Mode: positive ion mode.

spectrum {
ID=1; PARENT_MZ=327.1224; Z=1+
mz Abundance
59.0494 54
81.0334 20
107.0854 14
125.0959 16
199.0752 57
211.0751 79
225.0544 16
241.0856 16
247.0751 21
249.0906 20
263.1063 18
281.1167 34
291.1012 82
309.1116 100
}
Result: Assigned ions: 309.1116 C19H17O4+, 291.1012 C19H15O3+. Ion formula C19H19O5+; adduct and structure open. Eluted at 3.8 min.

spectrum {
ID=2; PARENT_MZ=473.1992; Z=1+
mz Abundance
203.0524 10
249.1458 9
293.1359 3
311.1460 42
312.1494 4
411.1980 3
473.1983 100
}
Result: C20H34NaO11+; most likely C20H34O11 as [M+Na]+. No structure assigned. Eluted at 3.2 min.
Candidates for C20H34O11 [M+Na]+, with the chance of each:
  CC(CC=CCC(C)C(CC(=O)O)OC1OC(CO)C(O)C(O)C1O)C(O)CC(=O)O 0.10
  something else 0.90

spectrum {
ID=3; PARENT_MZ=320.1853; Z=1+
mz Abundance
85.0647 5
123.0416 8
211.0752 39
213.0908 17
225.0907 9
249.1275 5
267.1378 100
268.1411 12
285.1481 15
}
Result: Fragments: 285.1481 C18H21O3+, 267.1378 C18H19O2+. C18H26NO4+; most likely C18H22O4 as [M+NH4]+. No structure assigned. Eluted at 4.1 min.

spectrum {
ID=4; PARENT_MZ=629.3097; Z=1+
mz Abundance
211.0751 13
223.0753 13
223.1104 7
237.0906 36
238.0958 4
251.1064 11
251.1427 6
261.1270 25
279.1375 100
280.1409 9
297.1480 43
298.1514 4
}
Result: Peaks explained: 297.1480 C19H21O3+, 279.1375 C19H19O2+, 237.0906 C16H13O2+. Ion formula C38H45O8+; adduct and structure open. Eluted at 3.6 min.

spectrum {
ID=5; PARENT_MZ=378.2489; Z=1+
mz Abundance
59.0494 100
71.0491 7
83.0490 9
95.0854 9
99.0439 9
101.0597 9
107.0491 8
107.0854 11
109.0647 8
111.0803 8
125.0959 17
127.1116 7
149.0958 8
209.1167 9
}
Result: Assigned ions: 125.0959 C8H13O+, 107.0854 C8H11+, 59.0494 C3H7O+. C18H36NO7+; most likely C18H32O7 as [M+NH4]+. No structure assigned. Eluted at 4.1 min.

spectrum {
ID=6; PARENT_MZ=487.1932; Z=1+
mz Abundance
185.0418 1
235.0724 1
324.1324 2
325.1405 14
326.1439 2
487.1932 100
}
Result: Peaks explained: 325.1405 C18H22NaO4+, 235.0724 C14H12NaO2+, 185.0418 C6H10NaO5+. C24H32NaO9+; most likely C24H32O9 as [M+Na]+. No structure assigned. Eluted at 3.6 min.

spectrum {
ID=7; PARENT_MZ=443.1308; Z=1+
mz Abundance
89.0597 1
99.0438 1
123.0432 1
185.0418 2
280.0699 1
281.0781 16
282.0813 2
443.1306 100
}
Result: Fragment formulas: 281.0781 C15H14NaO4+, 185.0418 C6H10NaO5+, 123.0432 C7H7O2+, 99.0438 C5H7O2+. C21H24NaO9+; most likely C21H24O9 as [M+Na]+. No structure assigned. Eluted at 3.6 min.
Candidates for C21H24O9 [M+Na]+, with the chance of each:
  4-Deoxyphloridzin, O=C(CCc1ccccc1)c1c(O)cc(O)cc1OC1OC(CO)C(O)C(O)C1O 0.16
  COc1c(O)cc(C=Cc2ccc(O)cc2)cc1OC1OC(CO)C(O)C(O)C1O 0.05
  O=C(CCc1ccccc1)c1c(O)cc(OC2OC(CO)C(O)C(O)C2O)cc1O 0.03
  something else 0.76

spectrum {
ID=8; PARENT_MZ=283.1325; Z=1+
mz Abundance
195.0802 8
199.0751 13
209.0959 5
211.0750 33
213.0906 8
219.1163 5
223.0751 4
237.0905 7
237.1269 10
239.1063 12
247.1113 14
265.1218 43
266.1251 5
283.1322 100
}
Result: Assigned ions: 265.1218 C18H17O2+, 247.1113 C18H15O+, 211.0750 C14H11O2+, 199.0751 C13H11O2+. Ion formula C18H19O3+; adduct and structure open. Eluted at 3.2 min.

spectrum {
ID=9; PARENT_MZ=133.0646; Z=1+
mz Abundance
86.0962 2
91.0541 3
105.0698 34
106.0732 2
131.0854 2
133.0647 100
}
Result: Assigned ions: 105.0698 C8H9+, 91.0541 C7H7+. Ion formula C9H9O+; adduct and structure open. Possibly formed in the source. Eluted at 3.3 min.

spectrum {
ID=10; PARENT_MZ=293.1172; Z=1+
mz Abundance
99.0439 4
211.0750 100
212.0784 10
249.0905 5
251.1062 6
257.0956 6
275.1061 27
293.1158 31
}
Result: Fragments: 275.1061 C19H15O2+, 257.0956 C19H13O+, 251.1062 C17H15O2+, 249.0905 C17H13O2+, 211.0750 C14H11O2+, 99.0439 C5H7O2+. Ion formula C19H17O3+; adduct and structure open. Eluted at 3.9 min.

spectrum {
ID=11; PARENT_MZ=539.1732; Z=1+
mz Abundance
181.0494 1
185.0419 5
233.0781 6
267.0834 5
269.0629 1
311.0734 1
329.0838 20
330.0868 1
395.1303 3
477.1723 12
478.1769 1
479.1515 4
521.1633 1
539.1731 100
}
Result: Fragment formulas: 479.1515 C21H28NaO11+, 477.1723 C22H30NaO10+, 329.0838 C12H18NaO9+, 267.0834 C11H16NaO6+, 233.0781 C11H14NaO4+, 185.0419 C6H10NaO5+. C23H32NaO13+; most likely C23H32O13 as [M+Na]+. No structure assigned. Eluted at 3.4 min.
Candidates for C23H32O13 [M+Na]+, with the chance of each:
  COc1cc(C=CCO)cc(OC)c1OC1OC(COC(=O)CC(C)(O)CC(=O)O)C(O)C(O)C1O 0.44
  COC(=O)CCc1ccc(OC)cc1OC1OC(COC(=O)CC(C)(O)CC(=O)O)C(O)C(O)C1O 0.05
  something else 0.51

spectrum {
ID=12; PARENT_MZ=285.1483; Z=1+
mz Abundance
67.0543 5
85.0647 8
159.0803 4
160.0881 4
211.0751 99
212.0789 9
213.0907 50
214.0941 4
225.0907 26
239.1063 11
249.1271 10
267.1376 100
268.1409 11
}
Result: Assigned ions: 267.1376 C18H19O2+, 249.1271 C18H17O+, 239.1063 C16H15O2+, 225.0907 C15H13O2+, 213.0907 C14H13O2+, 211.0751 C14H11O2+. Ion formula C18H21O3+; adduct and structure open. Eluted at 4.0 min.

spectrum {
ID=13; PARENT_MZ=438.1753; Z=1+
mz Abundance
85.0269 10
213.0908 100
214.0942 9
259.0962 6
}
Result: Assigned ions: 259.0962 C15H15O4+, 213.0908 C14H13O2+. C21H28NO9+; most likely C21H24O9 as [M+NH4]+. No structure assigned. Eluted at 3.6 min.

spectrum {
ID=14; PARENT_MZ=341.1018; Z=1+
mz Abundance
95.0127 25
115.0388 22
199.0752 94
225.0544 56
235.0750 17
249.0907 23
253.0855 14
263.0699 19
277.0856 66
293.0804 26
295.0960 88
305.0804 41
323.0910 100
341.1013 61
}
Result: Fragment formulas: 323.0910 C19H15O5+, 199.0752 C13H11O2+. Ion formula C19H17O6+; adduct and structure open. Eluted at 4.0 min.

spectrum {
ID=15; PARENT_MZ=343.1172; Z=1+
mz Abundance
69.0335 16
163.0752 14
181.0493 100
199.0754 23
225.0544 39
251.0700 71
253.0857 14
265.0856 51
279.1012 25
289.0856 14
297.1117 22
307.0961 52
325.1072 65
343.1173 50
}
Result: Main product ions: 325.1072 C19H17O5+, 307.0961 C19H15O4+, 265.0856 C17H13O3+, 251.0700 C16H11O3+, 225.0544 C14H9O3+, 181.0493 C9H9O4+. Ion formula C19H19O6+; adduct and structure open. Eluted at 3.5 min.

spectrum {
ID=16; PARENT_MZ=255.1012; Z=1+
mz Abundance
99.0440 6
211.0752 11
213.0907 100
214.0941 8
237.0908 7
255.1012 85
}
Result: Fragments: 237.0908 C16H13O2+, 213.0907 C14H13O2+, 211.0752 C14H11O2+, 99.0440 C5H7O2+. Ion formula C16H15O3+; adduct and structure open. Eluted at 3.7 min.

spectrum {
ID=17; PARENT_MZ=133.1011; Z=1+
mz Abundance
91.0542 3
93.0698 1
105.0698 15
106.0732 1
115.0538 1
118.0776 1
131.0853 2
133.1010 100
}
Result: Fragments: 105.0698 C8H9+, 93.0698 C7H9+, 91.0542 C7H7+. Ion formula C10H13+; adduct and structure open. Eluted at 4.0 min.

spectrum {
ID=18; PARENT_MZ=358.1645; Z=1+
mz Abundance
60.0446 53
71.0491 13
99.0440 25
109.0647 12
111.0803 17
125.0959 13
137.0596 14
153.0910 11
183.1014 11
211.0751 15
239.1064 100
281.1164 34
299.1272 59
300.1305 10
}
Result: Assigned ions: 299.1272 C18H19O4+, 281.1164 C18H17O3+, 239.1064 C16H15O2+, 99.0440 C5H7O2+. Ion formula C20H24NO5+; adduct and structure open. Eluted at 3.9 min.

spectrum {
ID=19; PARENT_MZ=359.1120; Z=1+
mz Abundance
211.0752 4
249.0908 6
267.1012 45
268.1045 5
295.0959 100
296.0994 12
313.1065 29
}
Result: Ion formula C19H19O7+; adduct and structure open. Eluted at 3.4 min.

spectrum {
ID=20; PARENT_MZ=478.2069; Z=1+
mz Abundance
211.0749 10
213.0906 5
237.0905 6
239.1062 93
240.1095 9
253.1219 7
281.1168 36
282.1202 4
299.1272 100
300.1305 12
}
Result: Main product ions: 299.1272 C18H19O4+, 281.1168 C18H17O3+, 239.1062 C16H15O2+, 211.0749 C14H11O2+. C24H32NO9+; most likely C24H28O9 as [M+NH4]+. No structure assigned. Eluted at 3.9 min.

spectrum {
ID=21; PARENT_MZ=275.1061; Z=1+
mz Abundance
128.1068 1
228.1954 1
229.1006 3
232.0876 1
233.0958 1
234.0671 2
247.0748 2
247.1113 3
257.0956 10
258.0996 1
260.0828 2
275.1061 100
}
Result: Fragments: 257.0956 C19H13O+, 247.1113 C18H15O+, 229.1006 C18H13+. Ion formula C19H15O2+; adduct and structure open. Possibly formed in the source. Eluted at 3.4 min.

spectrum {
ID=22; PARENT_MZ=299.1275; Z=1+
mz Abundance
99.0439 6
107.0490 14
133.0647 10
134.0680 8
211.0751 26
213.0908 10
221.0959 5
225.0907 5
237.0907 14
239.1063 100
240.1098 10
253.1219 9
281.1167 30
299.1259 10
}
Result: C18H19O4+; most likely C18H18O4 as [M+H]+. No structure assigned. Eluted at 4.1 min.
Candidates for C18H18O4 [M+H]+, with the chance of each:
  O=C1CCc2ccc(O)c(c2)-c2cc(ccc2O)CCCO1 0.38
  something else 0.62

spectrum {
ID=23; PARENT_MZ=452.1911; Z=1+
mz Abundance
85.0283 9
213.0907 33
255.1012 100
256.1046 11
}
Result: Assigned ions: 255.1012 C16H15O3+, 213.0907 C14H13O2+, 85.0283 C4H5O2+. Level 3: related to the [M+NH4]+ ion of 3-[4-methoxy-2-[(2S,3R,4S,5S,6R)-3,4,5-trihydroxy-6-(hydroxymethyl)oxan-2-yl]oxyphenyl]propanoic acid, COc1ccc(CCC(=O)O)c(OC2OC(CO)C(O)C(O)C2O)c1, with +C6H4 (+76.0313 Da). Likely C22H26O9, observed as [M+NH4]+. Treat the relationship as a lead only. Eluted at 3.7 min.

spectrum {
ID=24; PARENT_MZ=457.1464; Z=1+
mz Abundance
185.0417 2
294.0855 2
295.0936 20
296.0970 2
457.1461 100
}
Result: Peaks explained: 295.0936 C16H16NaO4+, 185.0417 C6H10NaO5+. C22H26NaO9+; most likely C22H26O9 as [M+Na]+. No structure assigned. Eluted at 3.7 min.

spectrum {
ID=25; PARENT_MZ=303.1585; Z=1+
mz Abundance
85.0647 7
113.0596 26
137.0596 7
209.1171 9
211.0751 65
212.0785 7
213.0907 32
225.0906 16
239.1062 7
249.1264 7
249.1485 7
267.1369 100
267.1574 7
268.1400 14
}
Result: Main product ions: 267.1369 C18H19O2+, 213.0907 C14H13O2+, 113.0596 C6H9O2+. C18H23O4+; most likely C18H22O4 as [M+H]+. No structure assigned. Eluted at 3.6 min.

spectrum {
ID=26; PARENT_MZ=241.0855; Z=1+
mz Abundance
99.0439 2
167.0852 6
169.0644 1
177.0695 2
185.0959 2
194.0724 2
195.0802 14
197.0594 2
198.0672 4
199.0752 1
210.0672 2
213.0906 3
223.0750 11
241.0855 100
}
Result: Fragments: 223.0750 C15H11O2+, 213.0906 C14H13O2+, 197.0594 C13H9O2+, 195.0802 C14H11O+, 185.0959 C13H13O+, 167.0852 C13H11+. Ion formula C15H13O3+; adduct and structure open. Eluted at 3.4 min.

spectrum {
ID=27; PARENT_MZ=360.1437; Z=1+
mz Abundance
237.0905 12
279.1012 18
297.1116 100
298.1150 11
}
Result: Fragment formulas: 297.1116 C18H17O4+, 279.1012 C18H15O3+, 237.0905 C16H13O2+. Ion formula C19H22NO6+; adduct and structure open. Eluted at 3.7 min.

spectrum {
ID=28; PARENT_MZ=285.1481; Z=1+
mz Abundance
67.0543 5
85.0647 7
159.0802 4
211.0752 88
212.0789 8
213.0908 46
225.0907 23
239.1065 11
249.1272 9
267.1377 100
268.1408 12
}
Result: Main product ions: 267.1377 C18H19O2+, 211.0752 C14H11O2+. Ion formula C18H21O3+; adduct and structure open. Eluted at 3.6 min.

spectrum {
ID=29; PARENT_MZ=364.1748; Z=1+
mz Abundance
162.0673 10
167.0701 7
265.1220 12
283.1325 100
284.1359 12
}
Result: C19H26NO6+; most likely C19H22O6 as [M+NH4]+. No structure assigned. Eluted at 3.2 min.

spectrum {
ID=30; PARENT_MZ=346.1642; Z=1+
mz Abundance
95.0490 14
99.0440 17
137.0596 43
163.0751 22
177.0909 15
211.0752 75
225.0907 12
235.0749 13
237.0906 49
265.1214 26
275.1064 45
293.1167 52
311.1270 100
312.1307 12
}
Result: Fragment formulas: 311.1270 C19H19O4+, 293.1167 C19H17O3+, 237.0906 C16H13O2+, 211.0752 C14H11O2+. C19H24NO5+; most likely C19H20O5 as [M+NH4]+. No structure assigned. Eluted at 3.4 min.

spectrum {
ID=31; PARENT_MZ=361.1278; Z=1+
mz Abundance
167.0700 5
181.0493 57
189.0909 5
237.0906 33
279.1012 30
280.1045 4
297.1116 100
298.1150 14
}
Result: Main product ions: 297.1116 C18H17O4+, 279.1012 C18H15O3+, 237.0906 C16H13O2+, 189.0909 C12H13O2+, 181.0493 C9H9O4+, 167.0700 C9H11O3+. C19H21O7+; most likely C19H20O7 as [M+H]+. No structure assigned. Eluted at 3.2 min.
Candidates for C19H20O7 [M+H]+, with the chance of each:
  O=C1Cc2ccc(O)c(c2)-c2cc(ccc2O)CC(O)C(O)C(O)C1O 0.06
  CC1CC(=O)C2C(O)(C1)CC(O)C13OC21C(=O)c1cccc(O)c1C3O 0.05
  something else 0.89

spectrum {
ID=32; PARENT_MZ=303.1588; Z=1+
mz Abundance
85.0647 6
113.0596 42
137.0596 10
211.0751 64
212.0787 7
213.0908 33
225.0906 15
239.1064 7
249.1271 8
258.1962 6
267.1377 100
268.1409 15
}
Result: Peaks explained: 267.1377 C18H19O2+, 249.1271 C18H17O+, 225.0906 C15H13O2+, 213.0908 C14H13O2+, 137.0596 C8H9O2+, 113.0596 C6H9O2+. C18H23O4+; most likely C18H22O4 as [M+H]+. No structure assigned. Eluted at 4.0 min.

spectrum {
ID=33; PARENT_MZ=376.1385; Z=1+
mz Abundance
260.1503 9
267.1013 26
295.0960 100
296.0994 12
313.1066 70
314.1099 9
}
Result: Assigned ions: 313.1066 C18H17O5+, 295.0960 C18H15O4+, 267.1013 C17H15O3+. Ion formula C19H22NO7+; adduct and structure open. Eluted at 3.4 min.

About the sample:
Source given for the study: built environment
Acquired on: Q Exactive
Preparation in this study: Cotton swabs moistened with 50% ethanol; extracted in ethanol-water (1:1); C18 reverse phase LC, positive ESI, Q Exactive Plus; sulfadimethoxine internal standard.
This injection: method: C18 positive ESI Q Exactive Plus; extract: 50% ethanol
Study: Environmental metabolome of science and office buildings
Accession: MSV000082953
